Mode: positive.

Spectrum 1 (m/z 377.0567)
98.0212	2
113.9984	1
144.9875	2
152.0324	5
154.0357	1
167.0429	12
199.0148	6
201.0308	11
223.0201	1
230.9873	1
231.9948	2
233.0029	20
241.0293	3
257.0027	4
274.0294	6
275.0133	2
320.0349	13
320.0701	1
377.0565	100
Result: Ion C10H18N4NaO6S2+, likely [M+Na]+ of C10H18N4O6S2; structure open. Likely class: Carboxylic acids and derivatives. Retention time: 15 s.
Peaks: 98.0212 = C2H5NNaO2+; 152.0324 = C5H7NNaO3+; 201.0308 = C5H10N2NaO3S+ loss of C5H8N2O3S; 231.9948 = C4H10NO6S2+ loss of C6H8N3Na; 233.0029 = C5H10N2NaO3S2+ loss of C5H8N2O3; 257.0027 = C7H10N2NaO3S2+ loss of C3H8N2O3; 274.0294 = C7H13N3NaO3S2+ loss of C3H5NO3; 275.0133 = C7H12N2NaO4S2+ loss of C3H6N2O2; 320.0349 = C8H15N3NaO5S2+ loss of C2H3NO; 377.0565 = C10H18N4NaO6S2+ (precursor)
Candidates for C10H18N4O6S2 [M+Na]+, with the chance of each: Cys-Gly disulfide, NC(CSSCC(N)C(=O)NCC(=O)O)C(=O)NCC(=O)O 0.47; NCC(=O)NC(CSSCC(NC(=O)CN)C(=O)O)C(=O)O 0.06; NCC(=O)NC(CSSCC(N)C(=O)NCC(=O)O)C(=O)O 0.04; none of these 0.43

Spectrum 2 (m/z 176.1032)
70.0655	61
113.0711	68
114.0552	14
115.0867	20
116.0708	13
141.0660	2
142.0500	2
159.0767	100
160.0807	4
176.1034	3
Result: Level 2: Citrulline | C6H13N3O3 | [M+H]+ | N(CCCC(N)C(=O)O)C(N)=O. Belongs to Carboxylic acids and derivatives. Retention time: 16 s.
Peaks: 70.0655 = C4H8N+ loss of C2H6N2O3; 113.0711 = C5H9N2O+ loss of CH5NO2; 114.0552 = C5H8NO2+ loss of CH6N2O; 115.0867 = C5H11N2O+ loss of CH3NO2; 116.0708 = C5H10NO2+ (*CCCC(N)C(=O)O); 141.0660 = C6H9N2O2+ loss of H2O + NH3; 159.0767 = C6H11N2O3+ loss of NH3; 176.1034 = C6H14N3O3+ (precursor)

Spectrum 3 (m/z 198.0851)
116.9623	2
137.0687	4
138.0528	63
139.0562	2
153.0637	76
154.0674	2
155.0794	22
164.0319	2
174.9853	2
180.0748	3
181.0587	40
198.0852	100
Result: Citrulline, C6H13N3O3, [M+Na]+, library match (level 2). SMILES O=C(N)NCCCC(N)C(=O)O. Belongs to Organic acids and derivatives / Carboxylic acids and derivatives. Retention time: 16 s.
Peaks: 137.0687 = C5H10N2NaO+ loss of CH3NO2; 138.0528 = C5H9NNaO2+ loss of CH4N2O; 153.0637 = C5H10N2NaO2+ loss of CH3NO; 155.0794 = C5H12N2NaO2+ loss of HNCO; 180.0748 = C6H11N3NaO2+ loss of H2O; 181.0587 = C6H10N2NaO3+ loss of NH3; 198.0852 = C6H13N3NaO3+ (precursor)

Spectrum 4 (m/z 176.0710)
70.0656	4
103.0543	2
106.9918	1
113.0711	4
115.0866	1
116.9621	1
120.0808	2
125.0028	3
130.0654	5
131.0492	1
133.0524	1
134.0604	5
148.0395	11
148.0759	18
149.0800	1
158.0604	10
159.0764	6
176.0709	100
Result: Ion C10H10NO2+, likely [M+H]+ of C10H9NO2; structure open. Retention time: 22 s.
Peaks: 103.0543 = C8H7+ loss of C2H3NO2; 120.0808 = C8H10N+ loss of C2O2; 130.0654 = C9H8N+ loss of CH2O2; 131.0492 = C9H7O+ loss of CH3NO; 134.0604 = C8H8NO+ loss of C2H2O; 148.0395 = C8H6NO2+ loss of C2H4; 148.0759 = C9H10NO+ loss of CO; 158.0604 = C10H8NO+ loss of H2O; 176.0709 = C10H10NO2+ (precursor)

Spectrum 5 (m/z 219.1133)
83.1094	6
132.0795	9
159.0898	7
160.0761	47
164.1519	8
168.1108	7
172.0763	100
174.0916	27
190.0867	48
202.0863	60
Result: Ion C12H15N2O2+, likely [M+H]+ of C12H14N2O2; structure open. Retention time: 25 s.
Peaks: 160.0761 = C10H10NO+ loss of C2H5NO; 172.0763 = C11H10NO+ loss of CH5NO; 174.0916 = C11H12NO+ loss of CH3NO; 190.0867 = C11H12NO2+ loss of CH3N; 202.0863 = C12H12NO2+ loss of NH3

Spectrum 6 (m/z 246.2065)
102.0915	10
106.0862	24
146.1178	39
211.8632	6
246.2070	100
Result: Ion C13H28NO3+, likely [M+H]+ of C13H27NO3; structure open. Retention time: 26 s.
Peaks: 102.0915 = C5H12NO+ loss of C8H16O2; 106.0862 = C4H12NO2+ loss of C9H16O; 146.1178 = C7H16NO2+ loss of C6H12O; 246.2070 = C13H28NO3+ (precursor)
Candidates, with the chance of each: CC1(C)CC(O)CC(C)(C)N1CCOCCO as [M+H]+ (in silico) 0.16; CC1(C)CC(O)CC(C)(C)N1C(C)(O)CCO as [M+H]+ 0.04; CC(C)(O)CON1C(C)(C)CC(O)CC1(C)C as [M+H]+ 0.04; CC1(C)CC(O)CC(C)(C)[N+]1(CCO)CCO as [M]+ 0.03; none of these 0.73

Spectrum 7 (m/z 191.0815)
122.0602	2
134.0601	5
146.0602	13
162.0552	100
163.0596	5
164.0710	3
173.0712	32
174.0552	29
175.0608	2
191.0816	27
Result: Ion C10H11N2O2+, likely [M+H]+ of C10H10N2O2; structure open. Retention time: 27 s.
Peaks: 134.0601 = C8H8NO+ loss of C2H3NO; 146.0602 = C9H8NO+ loss of CH3NO; 162.0552 = C9H8NO2+ loss of CH3N; 173.0712 = C10H9N2O+ loss of H2O; 174.0552 = C10H8NO2+ loss of NH3; 191.0816 = C10H11N2O2+ (precursor)

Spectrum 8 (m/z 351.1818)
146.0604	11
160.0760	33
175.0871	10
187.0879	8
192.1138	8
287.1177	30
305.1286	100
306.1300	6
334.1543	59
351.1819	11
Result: Ion C20H23N4O2+, likely [M+H]+ of C20H22N4O2; structure open. Likely class: Indoles and derivatives. Retention time: 29 s.
Peaks: 146.0604 = C9H8NO+; 160.0760 = C10H10NO+ loss of C10H13N3O; 175.0871 = C10H11N2O+ loss of C10H12N2O; 192.1138 = C10H14N3O+ loss of C10H9NO; 287.1177 = C19H15N2O+ loss of CH8N2O; 305.1286 = C19H17N2O2+ loss of CH6N2; 334.1543 = C20H20N3O2+ loss of NH3; 351.1819 = C20H23N4O2+ (precursor)
Candidates for C20H22N4O2 [M+H]+, with the chance of each: NCCc1c[nH]c2ccc(O)c(-c3c(O)ccc4[nH]cc(CCN)c34)c12 0.35; NCCc1cn(-c2c(O)ccc3[nH]cc(CCN)c23)c2ccc(O)cc12 0.08; NCCc1c(-c2c(O)ccc3[nH]cc(CCN)c23)[nH]c2ccc(O)cc12 0.06; none of these 0.51

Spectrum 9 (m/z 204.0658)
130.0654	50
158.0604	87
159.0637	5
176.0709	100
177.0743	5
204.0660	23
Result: Ion formula C11H10NO3+; adduct and structure open. Likely class: Quinolines and derivatives. Retention time: 29 s.
Peaks: 130.0654 = C9H8N+ loss of C2H2O3; 158.0604 = C10H8NO+ loss of CH2O2; 176.0709 = C10H10NO2+ loss of CO; 204.0660 = C11H10NO3+ (precursor)

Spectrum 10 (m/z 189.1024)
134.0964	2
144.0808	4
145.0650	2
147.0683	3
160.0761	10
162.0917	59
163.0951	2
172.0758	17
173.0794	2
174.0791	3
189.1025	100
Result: Ion formula C11H13N2O+; adduct and structure open. Retention time: 30 s.
Peaks: 144.0808 = C10H10N+ loss of CH3NO; 160.0761 = C10H10NO+ loss of CH3N; 162.0917 = C10H12NO+ loss of HCN; 172.0758 = C11H10NO+ loss of NH3; 189.1025 = C11H13N2O+ (precursor)

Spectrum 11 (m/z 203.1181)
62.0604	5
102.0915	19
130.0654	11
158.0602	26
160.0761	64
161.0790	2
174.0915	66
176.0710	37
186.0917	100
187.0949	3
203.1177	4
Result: Ion C12H15N2O+, likely [M+H]+ of C12H14N2O; structure open. Retention time: 32 s.
Peaks: 62.0604 = C2H8NO+ loss of C10H7N; 130.0654 = C9H8N+ loss of C3H7NO; 158.0602 = C10H8NO+ loss of C2H7N; 160.0761 = C10H10NO+ loss of C2H5N; 174.0915 = C11H12NO+ loss of CH3N; 186.0917 = C12H12NO+ loss of NH3; 203.1177 = C12H15N2O+ (precursor)
Candidates for C12H14N2O [M+H]+, with the chance of each: Tetrahydroharmol, CC1NCCc2c1[nH]c1cc(O)ccc21 0.35; 1-methyl-2,3,4,9-tetrahydro-1H-pyrido[3,4-b]indol-6-ol, CC1NCCc2c1[nH]c1ccc(O)cc21 0.09; 1,2,3,4,5,6-hexahydroazepino[4,5-b]indol-8-ol, Oc1ccc2c3c([nH]c2c1)CCNCC3 0.08; 1-methyl-2,3,4,9-tetrahydro-1H-pyrido[3,4-b]indol-5-ol, CC1NCCc2c1[nH]c1cccc(O)c21 0.05; none of these 0.43

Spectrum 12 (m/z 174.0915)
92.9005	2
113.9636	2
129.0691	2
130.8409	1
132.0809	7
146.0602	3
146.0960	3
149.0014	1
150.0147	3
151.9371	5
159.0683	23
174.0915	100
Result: Ion formula C11H12NO+; adduct and structure open. May be an in-source fragment. Retention time: 35 s.
Peaks: 129.0691 = C10H9+ loss of CH3NO; 132.0809 = C9H10N+ loss of C2H2O; 146.0602 = C9H8NO+ loss of C2H4; 146.0960 = C10H12N+ loss of CO; 159.0683 = C10H9NO+•; 174.0915 = C11H12NO+ (precursor)

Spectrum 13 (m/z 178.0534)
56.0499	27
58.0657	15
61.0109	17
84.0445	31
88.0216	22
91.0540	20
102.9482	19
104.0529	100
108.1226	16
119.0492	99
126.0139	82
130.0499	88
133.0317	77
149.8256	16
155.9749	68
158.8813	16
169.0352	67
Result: [M+H]+ of C6H11NO3S: N-formyl-l-methionine, CSCCC(NC=O)C(=O)O, or an isomer much like it. Likely class: Carboxylic acids and derivatives. Retention time: 49 s.
Peaks: 56.0499 = C3H6N+ loss of C3H6O3S; 58.0657 = C3H8N+ loss of C3H4O3S; 61.0109 = C2H5S+ loss of C4H7NO3; 84.0445 = C4H6NO+ loss of C2H6O2S; 88.0216 = C3H6NS+ loss of C3H6O3; 104.0529 = C4H10NS+ loss of C2H2O3; 126.0139 = C6H6OS+•; 130.0499 = C5H8NO3+ loss of CH4S; 133.0317 = C5H9O2S+ loss of CH3NO
Candidates for C6H11NO3S [M+H]+, with the chance of each: N-formyl-l-methionine, CSCCC(NC=O)C(=O)O 0.43; none of these 0.57

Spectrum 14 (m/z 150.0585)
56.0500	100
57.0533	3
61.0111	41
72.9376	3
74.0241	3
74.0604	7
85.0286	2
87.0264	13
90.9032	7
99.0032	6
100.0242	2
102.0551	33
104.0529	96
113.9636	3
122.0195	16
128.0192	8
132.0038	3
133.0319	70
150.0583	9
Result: Putatively Methionine (C5H11NO2S, [M+H]+): C(CSC)C(N)C(=O)O. Class: Organic acids and derivatives / Carboxylic acids and derivatives. Retention time: 52 s.
Peaks: 56.0500 = C3H6N+ loss of C2H6O2S; 61.0111 = C2H5S+ loss of C3H7NO2; 74.0241 = C2H4NO2+ loss of C3H8S; 74.0604 = C3H8NO+ loss of C2H4OS; 85.0286 = C4H5O2+ loss of CH7NS; 87.0264 = C4H7S+ loss of CH5NO2; 102.0551 = C4H8NO2+ loss of CH4S; 104.0529 = C4H10NS+ loss of CH2O2; 133.0319 = C5H9O2S+ loss of NH3; 150.0583 = C5H12NO2S+ (precursor)

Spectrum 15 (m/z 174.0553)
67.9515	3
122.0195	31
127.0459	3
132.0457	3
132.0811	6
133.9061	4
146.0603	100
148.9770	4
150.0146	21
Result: Ion C10H8NO2+, likely [M+H]+ of C10H7NO2; structure open. Retention time: 144 s.
Peaks: 146.0603 = C9H8NO+ loss of CO
Candidates for C10H7NO2 [M+H]+, with the chance of each: 2-quinolinecarboxylic acid, O=C(O)c1ccc2ccccc2n1 0.47; none of these 0.53

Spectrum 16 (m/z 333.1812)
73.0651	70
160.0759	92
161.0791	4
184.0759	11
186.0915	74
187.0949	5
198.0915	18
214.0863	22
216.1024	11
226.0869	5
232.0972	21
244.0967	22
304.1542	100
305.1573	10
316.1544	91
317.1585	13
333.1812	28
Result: Ion formula probably C18H25N2O4+. Retention time: 162 s.
Peaks: 73.0651 = C4H9O+; 160.0759 = C10H10NO+ loss of C8H15NO3; 184.0759 = C12H10NO+ loss of C6H15NO3; 186.0915 = C12H12NO+ loss of C6H13NO3; 198.0915 = C13H12NO+ loss of C5H13NO3; 214.0863 = C13H12NO2+ loss of C5H13NO2; 216.1024 = C13H14NO2+ loss of C5H11NO2; 232.0972 = C13H14NO3+ loss of C5H11NO; 244.0967 = C14H14NO3+ loss of C4H11NO; 304.1542 = C17H22NO4+ loss of CH3N; 316.1544 = C18H22NO4+ loss of NH3; 333.1812 = C18H25N2O4+ (precursor)

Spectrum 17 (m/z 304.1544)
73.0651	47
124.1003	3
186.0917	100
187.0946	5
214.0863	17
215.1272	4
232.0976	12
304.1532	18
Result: Ion formula probably C17H22NO4+. Retention time: 163 s.
Peaks: 73.0651 = C4H9O+; 186.0917 = C12H12NO+ loss of C5H10O3; 214.0863 = C13H12NO2+ loss of C4H10O2; 232.0976 = C13H14NO3+ loss of C4H8O; 304.1532 = C17H22NO4+ (precursor)

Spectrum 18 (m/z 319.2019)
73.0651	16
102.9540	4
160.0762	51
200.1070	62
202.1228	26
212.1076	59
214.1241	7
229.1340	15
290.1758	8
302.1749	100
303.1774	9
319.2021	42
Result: Ion C18H27N2O3+, likely [M+H]+ of C18H26N2O3; structure open. Likely class: Harmala alkaloids. Retention time: 167 s.
Peaks: 73.0651 = C4H9O+; 160.0762 = C10H10NO+ loss of C8H17NO2; 200.1070 = C13H14NO+ loss of C5H13NO2; 202.1228 = C13H16NO+ loss of C5H11NO2; 229.1340 = C14H17N2O+ loss of C4H10O2; 290.1758 = C17H24NO3+ loss of CH3N; 302.1749 = C18H24NO3+ loss of NH3; 319.2021 = C18H27N2O3+ (precursor)

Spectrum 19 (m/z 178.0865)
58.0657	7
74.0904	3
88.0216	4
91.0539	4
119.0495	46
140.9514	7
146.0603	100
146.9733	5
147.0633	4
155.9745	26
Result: Ion formula C10H12NO2+; adduct and structure open. Retention time: 172 s.
Peaks: 58.0657 = C3H8N+ loss of C7H4O2; 91.0539 = C7H7+ loss of C3H5NO2; 119.0495 = C8H7O+ loss of C2H5NO; 146.0603 = C9H8NO+ loss of CH4O

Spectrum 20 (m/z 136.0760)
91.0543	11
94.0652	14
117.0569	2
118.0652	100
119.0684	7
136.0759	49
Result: Ion formula C8H10NO+; adduct and structure open. Retention time: 182 s.
Peaks: 91.0543 = C7H7+ loss of CH3NO; 94.0652 = C6H8N+ loss of C2H2O; 118.0652 = C8H8N+ loss of H2O; 136.0759 = C8H10NO+ (precursor)

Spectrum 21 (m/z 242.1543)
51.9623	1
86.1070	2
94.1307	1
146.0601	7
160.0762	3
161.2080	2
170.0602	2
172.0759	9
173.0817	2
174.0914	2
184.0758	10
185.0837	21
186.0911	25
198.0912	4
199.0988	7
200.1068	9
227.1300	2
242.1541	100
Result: Level 4: C16H20NO+. Retention time: 186 s.
Peaks: 146.0601 = C9H8NO+ loss of C7H12; 160.0762 = C10H10NO+ loss of C6H10; 170.0602 = C11H8NO+ loss of C5H12; 172.0759 = C11H10NO+ loss of C5H10; 174.0914 = C11H12NO+ loss of C5H8; 184.0758 = C12H10NO+ loss of C4H10; 185.0837 = C12H11NO+•; 186.0911 = C12H12NO+ loss of C4H8; 198.0912 = C13H12NO+ loss of C3H8; 199.0988 = C13H13NO+•; 200.1068 = C13H14NO+ loss of C3H6; 242.1541 = C16H20NO+ (precursor)

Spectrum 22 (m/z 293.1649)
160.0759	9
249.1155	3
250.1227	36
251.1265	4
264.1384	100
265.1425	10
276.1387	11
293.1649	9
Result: Ion formula C19H21N2O+; adduct and structure open. Likely class: Harmala alkaloids. Retention time: 196 s.
Peaks: 160.0759 = C10H10NO+ loss of C9H11N; 250.1227 = C17H16NO+ loss of C2H5N; 264.1384 = C18H18NO+ loss of CH3N; 276.1387 = C19H18NO+ loss of NH3; 293.1649 = C19H21N2O+ (precursor)

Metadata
Mass spectrometer: Q Exactive
Material: Sigma chemical standard mixture
Method: C18 reversed-phase UHPLC, Q Exactive, LC-MS/MS
Run type: standard
Study: ONR - Primary - Standards
